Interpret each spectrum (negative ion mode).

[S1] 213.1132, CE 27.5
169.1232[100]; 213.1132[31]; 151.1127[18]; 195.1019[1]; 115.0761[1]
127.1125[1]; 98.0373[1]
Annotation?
Ion C11H17O4-, likely [M-H]- of C11H18O4; structure open. Confidence 1.00.
Peak formulas, by exact mass: 213.1132 = precursor; 169.1232 = C10H17O2-; 151.1127 = C10H15O-

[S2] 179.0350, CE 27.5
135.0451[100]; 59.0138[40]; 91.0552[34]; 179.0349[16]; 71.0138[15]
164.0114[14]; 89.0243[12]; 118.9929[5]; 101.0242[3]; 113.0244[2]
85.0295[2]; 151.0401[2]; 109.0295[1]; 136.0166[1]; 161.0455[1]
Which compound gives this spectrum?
Ion C9H7O4-, likely [M-H]- of C9H8O4; structure open. Confidence 0.98.
Peak formulas, by exact mass: 179.0349 = precursor; 135.0451 = C8H7O2-; 91.0552 = C7H7-; 71.0138 = C3H3O2-; 59.0138 = C2H3O2-

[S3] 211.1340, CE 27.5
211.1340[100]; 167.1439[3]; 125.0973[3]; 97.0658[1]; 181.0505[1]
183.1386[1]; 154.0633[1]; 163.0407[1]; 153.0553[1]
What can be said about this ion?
Ion formula C12H19O3-; adduct and structure open. Confidence 0.99.
Peak formulas, by exact mass: 211.1340 = precursor; 183.1386 = C11H19O2-; 167.1439 = C11H19O-; 154.0633 = C8H10O3-•; 153.0553 = C8H9O3-; 125.0973 = C8H13O-; 97.0658 = C6H9O-

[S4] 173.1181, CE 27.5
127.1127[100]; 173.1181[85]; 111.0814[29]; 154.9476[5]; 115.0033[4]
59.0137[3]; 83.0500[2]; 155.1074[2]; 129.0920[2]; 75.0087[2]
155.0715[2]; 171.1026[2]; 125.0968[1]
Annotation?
Ion formula C9H17O3-; adduct and structure open. Confidence 1.00.
Peak formulas, by exact mass: 173.1181 = precursor; 127.1127 = C8H15O-; 111.0814 = C7H11O-

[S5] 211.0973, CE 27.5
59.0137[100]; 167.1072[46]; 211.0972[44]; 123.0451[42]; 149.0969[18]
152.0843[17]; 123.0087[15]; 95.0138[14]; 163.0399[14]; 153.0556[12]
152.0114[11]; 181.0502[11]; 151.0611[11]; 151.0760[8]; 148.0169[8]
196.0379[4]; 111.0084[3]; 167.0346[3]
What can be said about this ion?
Ion C11H15O4-, likely [M-H]- of C11H16O4; structure open. Confidence 0.95.
Peak formulas, by exact mass: 211.0972 = precursor; 181.0502 = C9H9O4-; 167.1072 = C10H15O2-; 163.0399 = C9H7O3-; 153.0556 = C8H9O3-; 152.0843 = C9H12O2-•; 151.0760 = C9H11O2-; 149.0969 = C10H13O-; 123.0451 = C7H7O2-; 95.0138 = C5H3O2-; 59.0137 = C2H3O2-
Ranked candidates for C11H16O4 [M-H]-: CC1=CC(O)=C(C)C(C)C1(O)CC(=O)O 10%; CC1=CC(=O)CC(C)(C)C1(O)CC(=O)O (in silico) 5%; not listed 85%

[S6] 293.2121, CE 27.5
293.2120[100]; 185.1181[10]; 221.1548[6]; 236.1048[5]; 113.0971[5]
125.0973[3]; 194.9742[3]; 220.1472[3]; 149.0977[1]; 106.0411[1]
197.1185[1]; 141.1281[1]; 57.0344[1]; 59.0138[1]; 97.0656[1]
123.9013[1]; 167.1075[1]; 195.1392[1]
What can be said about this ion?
Ion formula C18H29O3-; adduct and structure open. Class: Fatty Acyls. Confidence 1.00.
Peak formulas, by exact mass: 293.2120 = precursor; 221.1548 = C14H21O2-; 220.1472 = C14H20O2-•; 197.1185 = C11H17O3-; 195.1392 = C12H19O2-; 185.1181 = C10H17O3-; 167.1075 = C10H15O2-; 149.0977 = C10H13O-; 141.1281 = C9H17O-; 125.0973 = C8H13O-; 113.0971 = C7H13O-; 97.0656 = C6H9O-; 59.0138 = C2H3O2-; 57.0344 = C3H5O-

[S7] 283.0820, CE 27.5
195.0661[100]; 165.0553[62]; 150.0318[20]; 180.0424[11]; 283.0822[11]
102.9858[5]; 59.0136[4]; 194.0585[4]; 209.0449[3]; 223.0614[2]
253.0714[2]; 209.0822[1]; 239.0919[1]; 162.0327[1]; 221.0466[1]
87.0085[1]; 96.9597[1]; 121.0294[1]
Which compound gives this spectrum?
Ion C13H15O7-, likely [M-H]- of C13H16O7; structure open. Confidence 0.71.
Peak formulas, by exact mass: 283.0822 = precursor; 195.0661 = C10H11O4-; 180.0424 = C9H8O4-•; 165.0553 = C9H9O3-; 150.0318 = C8H6O3-•; 59.0136 = C2H3O2-
Ranked candidates for C13H16O7 [M-H]-: COc1cc(C2OCC3(O)C(O)OCC23O)ccc1O (in silico) 12%; not listed 88%

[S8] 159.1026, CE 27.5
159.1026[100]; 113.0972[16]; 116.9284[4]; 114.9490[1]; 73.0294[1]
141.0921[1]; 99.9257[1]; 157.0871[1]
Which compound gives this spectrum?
Ion formula C8H15O3-; adduct and structure open. Confidence 1.00.
Peak formulas, by exact mass: 159.1026 = precursor; 141.0921 = C8H13O2-; 113.0972 = C7H13O-; 73.0294 = C3H5O2-

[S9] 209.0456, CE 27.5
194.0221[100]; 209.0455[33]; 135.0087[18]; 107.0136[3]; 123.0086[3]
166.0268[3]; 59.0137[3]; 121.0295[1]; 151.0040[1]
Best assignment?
Ion formula C10H9O5-; adduct and structure open. Confidence 1.00.
Peak formulas, by exact mass: 209.0455 = precursor; 194.0221 = C9H6O5-•

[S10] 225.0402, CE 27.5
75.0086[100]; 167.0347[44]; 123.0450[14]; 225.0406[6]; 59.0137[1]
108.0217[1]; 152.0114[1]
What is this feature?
Ion formula C10H9O6-; adduct and structure open. Confidence 0.98.
Peak formulas, by exact mass: 225.0406 = precursor; 167.0347 = C8H7O4-; 123.0450 = C7H7O2-; 75.0086 = C2H3O3-

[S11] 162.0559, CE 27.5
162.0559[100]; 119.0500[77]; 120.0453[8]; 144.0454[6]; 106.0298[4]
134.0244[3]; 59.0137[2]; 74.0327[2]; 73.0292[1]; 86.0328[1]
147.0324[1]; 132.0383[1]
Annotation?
Ion C9H8NO2-, likely [M-H]- of C9H9NO2; structure open. Confidence 0.98.
Peak formulas, by exact mass: 162.0559 = precursor; 144.0454 = C9H6NO-; 134.0244 = C7H4NO2-; 120.0453 = C7H6NO-; 119.0500 = C8H7O-; 106.0298 = C6H4NO-
Ranked candidates for C9H9NO2 [M-H]-: 3-(4-hydroxyphenyl)prop-2-enamide, NC(=O)C=Cc1ccc(O)cc1 26%; 3-Acetylbenzamide, CC(=O)c1cccc(C(N)=O)c1 8%; 2-(3-hydroxyphenyl)prop-2-enamide, C=C(C(N)=O)c1cccc(O)c1 4%; not listed 62%

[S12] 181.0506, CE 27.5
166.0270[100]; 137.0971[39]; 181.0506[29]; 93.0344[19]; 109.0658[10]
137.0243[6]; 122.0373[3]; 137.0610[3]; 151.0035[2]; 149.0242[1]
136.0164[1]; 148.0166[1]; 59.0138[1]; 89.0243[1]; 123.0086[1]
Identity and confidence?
Ion C9H9O4-, likely [M-H]- of C9H10O4; structure open. Confidence 0.95.
Peak formulas, by exact mass: 181.0506 = precursor; 166.0270 = C8H6O4-•; 137.0243 = C7H5O3-; 109.0658 = C7H9O-; 93.0344 = C6H5O-

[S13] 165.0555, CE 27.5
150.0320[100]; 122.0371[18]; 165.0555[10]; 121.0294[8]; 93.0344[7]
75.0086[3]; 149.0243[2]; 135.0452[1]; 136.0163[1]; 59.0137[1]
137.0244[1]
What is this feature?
Ion formula C9H9O3-; adduct and structure open. Class: Phenols. Confidence 1.00.
Peak formulas, by exact mass: 150.0320 = C8H6O3-•; 122.0371 = C7H6O2-•; 121.0294 = C7H5O2-; 93.0344 = C6H5O-

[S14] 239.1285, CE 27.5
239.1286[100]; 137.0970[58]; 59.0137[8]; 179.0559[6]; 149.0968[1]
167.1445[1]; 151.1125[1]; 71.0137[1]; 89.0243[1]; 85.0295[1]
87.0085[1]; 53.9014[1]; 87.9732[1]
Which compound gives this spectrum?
Ion formula C13H19O4-; adduct and structure open. Confidence 1.00.
Peak formulas, by exact mass: 239.1286 = precursor; 137.0970 = C9H13O-; 59.0137 = C2H3O2-

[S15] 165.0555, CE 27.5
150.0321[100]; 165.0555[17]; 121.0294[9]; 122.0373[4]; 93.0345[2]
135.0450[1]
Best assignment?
Ion formula C9H9O3-; adduct and structure open. Class: Phenols. Confidence 1.00.
Peak formulas, by exact mass: 165.0555 = precursor; 150.0321 = C8H6O3-•; 121.0294 = C7H5O2-

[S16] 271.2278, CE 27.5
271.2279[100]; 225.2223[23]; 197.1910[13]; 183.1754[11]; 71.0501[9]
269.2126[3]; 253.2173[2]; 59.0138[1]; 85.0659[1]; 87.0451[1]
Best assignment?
Ion formula C16H31O3-; adduct and structure open. Class: Fatty Acyls. Confidence 1.00.
Peak formulas, by exact mass: 271.2279 = precursor; 253.2173 = C16H29O2-; 225.2223 = C15H29O-; 197.1910 = C13H25O-; 183.1754 = C12H23O-; 71.0501 = C4H7O-; 59.0138 = C2H3O2-

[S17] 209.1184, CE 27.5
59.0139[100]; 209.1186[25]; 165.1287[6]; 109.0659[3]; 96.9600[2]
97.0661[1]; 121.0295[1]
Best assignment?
Ion formula C12H17O3-; adduct and structure open. Confidence 0.99.
Peak formulas, by exact mass: 209.1186 = precursor; 165.1287 = C11H17O-; 59.0139 = C2H3O2-

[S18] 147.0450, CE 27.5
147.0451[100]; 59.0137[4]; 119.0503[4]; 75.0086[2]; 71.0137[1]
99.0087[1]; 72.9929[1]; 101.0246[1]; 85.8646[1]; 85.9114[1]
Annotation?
Ion formula C9H7O2-; adduct and structure open. Confidence 1.00.
Peak formulas, by exact mass: 147.0451 = precursor; 119.0503 = C8H7O-; 71.0137 = C3H3O2-; 59.0137 = C2H3O2-

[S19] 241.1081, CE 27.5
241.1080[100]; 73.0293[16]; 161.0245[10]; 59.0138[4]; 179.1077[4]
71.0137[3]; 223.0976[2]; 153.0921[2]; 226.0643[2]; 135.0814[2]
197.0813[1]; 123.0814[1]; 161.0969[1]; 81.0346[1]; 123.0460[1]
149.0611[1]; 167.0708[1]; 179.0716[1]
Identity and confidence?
Ion formula C12H17O5-; adduct and structure open. Confidence 1.00.
Peak formulas, by exact mass: 241.1080 = precursor; 223.0976 = C12H15O4-; 197.0813 = C10H13O4-; 179.1077 = C11H15O2-; 161.0969 = C11H13O-; 161.0245 = C9H5O3-; 153.0921 = C9H13O2-; 135.0814 = C9H11O-; 123.0814 = C8H11O-; 73.0293 = C3H5O2-; 71.0137 = C3H3O2-; 59.0138 = C2H3O2-

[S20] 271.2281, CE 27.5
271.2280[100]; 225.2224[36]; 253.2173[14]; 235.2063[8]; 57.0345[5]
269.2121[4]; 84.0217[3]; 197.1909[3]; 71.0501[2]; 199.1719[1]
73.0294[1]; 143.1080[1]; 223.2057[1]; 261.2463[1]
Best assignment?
Ion formula C16H31O3-; adduct and structure open. Class: Fatty Acyls. Confidence 1.00.
Peak formulas, by exact mass: 271.2280 = precursor; 253.2173 = C16H29O2-; 235.2063 = C16H27O-; 225.2224 = C15H29O-; 197.1909 = C13H25O-; 71.0501 = C4H7O-; 57.0345 = C3H5O-

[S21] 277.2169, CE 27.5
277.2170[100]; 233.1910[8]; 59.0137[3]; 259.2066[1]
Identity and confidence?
Ion C18H29O2-, likely [M-H]- of C18H30O2; structure open. Confidence 0.93.
Peak formulas, by exact mass: 277.2170 = precursor; 259.2066 = C18H27O-; 233.1910 = C16H25O-; 59.0137 = C2H3O2-

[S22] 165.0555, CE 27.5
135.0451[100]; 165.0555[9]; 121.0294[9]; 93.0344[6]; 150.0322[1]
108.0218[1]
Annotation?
Ion formula C9H9O3-; adduct and structure open. Confidence 1.00.
Peak formulas, by exact mass: 165.0555 = precursor; 135.0451 = C8H7O2-; 121.0294 = C7H5O2-; 93.0344 = C6H5O-

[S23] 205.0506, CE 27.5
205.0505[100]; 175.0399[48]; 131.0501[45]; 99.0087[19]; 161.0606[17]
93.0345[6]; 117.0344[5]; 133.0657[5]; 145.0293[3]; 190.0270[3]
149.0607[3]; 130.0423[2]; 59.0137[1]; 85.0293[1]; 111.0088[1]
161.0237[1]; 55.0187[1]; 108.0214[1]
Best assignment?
Ion formula C11H9O4-; adduct and structure open. Confidence 1.00.
Peak formulas, by exact mass: 205.0505 = precursor; 175.0399 = C10H7O3-; 161.0606 = C10H9O2-; 149.0607 = C9H9O2-; 145.0293 = C9H5O2-; 133.0657 = C9H9O-; 131.0501 = C9H7O-; 117.0344 = C8H5O-; 99.0087 = C4H3O3-; 93.0345 = C6H5O-

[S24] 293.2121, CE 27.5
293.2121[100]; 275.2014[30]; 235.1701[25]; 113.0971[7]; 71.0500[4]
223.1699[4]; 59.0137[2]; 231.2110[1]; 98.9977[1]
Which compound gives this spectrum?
Ion formula C18H29O3-; adduct and structure open. Class: Fatty Acyls. Confidence 1.00.
Peak formulas, by exact mass: 293.2121 = precursor; 275.2014 = C18H27O2-; 235.1701 = C15H23O2-; 223.1699 = C14H23O2-; 113.0971 = C7H13O-; 71.0500 = C4H7O-; 59.0137 = C2H3O2-

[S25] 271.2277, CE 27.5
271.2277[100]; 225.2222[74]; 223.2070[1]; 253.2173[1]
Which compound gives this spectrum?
Ion formula C16H31O3-; adduct and structure open. Class: Fatty Acyls. Confidence 1.00.
Peak formulas, by exact mass: 271.2277 = precursor; 225.2222 = C15H29O-

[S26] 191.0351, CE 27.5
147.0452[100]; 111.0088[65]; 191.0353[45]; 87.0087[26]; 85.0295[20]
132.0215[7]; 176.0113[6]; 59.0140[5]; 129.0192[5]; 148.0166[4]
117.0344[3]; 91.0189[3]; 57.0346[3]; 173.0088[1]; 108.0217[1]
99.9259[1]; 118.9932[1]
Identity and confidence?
Ion C10H7O4-, likely [M-H]- of C10H8O4; structure open. Confidence 0.96.
Peak formulas, by exact mass: 191.0353 = precursor; 147.0452 = C9H7O2-; 111.0088 = C5H3O3-; 87.0087 = C3H3O3-; 59.0140 = C2H3O2-
Ranked candidates for C10H8O4 [M-H]-: Noreugenin, Cc1cc(=O)c2c(O)cc(O)cc2o1 12%; 5,7-dihydroxy-4-methylcoumarin, Cc1cc(=O)oc2cc(O)cc(O)c12 8%; 1H-2-benzopyran-1-one, 6,8-dihydroxy-3-methyl-, Cc1cc2cc(O)cc(O)c2c(=O)o1 4%; 5,7-dihydroxy-4-methylisochromen-1-one, Cc1coc(=O)c2cc(O)cc(O)c12 4%; 5,7-Dihydroxy-3-methylchromone, Cc1coc2cc(O)cc(O)c2c1=O 3%; not listed 69%

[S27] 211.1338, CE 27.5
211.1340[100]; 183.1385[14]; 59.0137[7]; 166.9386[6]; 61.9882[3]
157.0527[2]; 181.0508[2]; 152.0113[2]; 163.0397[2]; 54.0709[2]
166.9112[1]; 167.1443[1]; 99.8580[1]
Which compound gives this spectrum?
Ion formula C12H19O3-; adduct and structure open. Confidence 0.99.
Peak formulas, by exact mass: 211.1340 = precursor; 183.1385 = C11H19O2-; 167.1443 = C11H19O-; 59.0137 = C2H3O2-

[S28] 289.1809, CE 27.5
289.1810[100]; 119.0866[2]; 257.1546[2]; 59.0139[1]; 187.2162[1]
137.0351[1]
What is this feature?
Ion formula C18H25O3-; adduct and structure open. Confidence 0.98.
Peak formulas, by exact mass: 289.1810 = precursor; 257.1546 = C17H21O2-; 119.0866 = C9H11-; 59.0139 = C2H3O2-

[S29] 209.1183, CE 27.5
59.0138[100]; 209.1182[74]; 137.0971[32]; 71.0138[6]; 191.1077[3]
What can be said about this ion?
Ion formula C12H17O3-; adduct and structure open. Confidence 1.00.
Peak formulas, by exact mass: 209.1182 = precursor; 137.0971 = C9H13O-; 71.0138 = C3H3O2-; 59.0138 = C2H3O2-

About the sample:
Study organism: Oryza sativa
MS platform: Q Exactive
Dataset: Reference metabolome of Oryza sativa, several tissues, redundant spectra removed
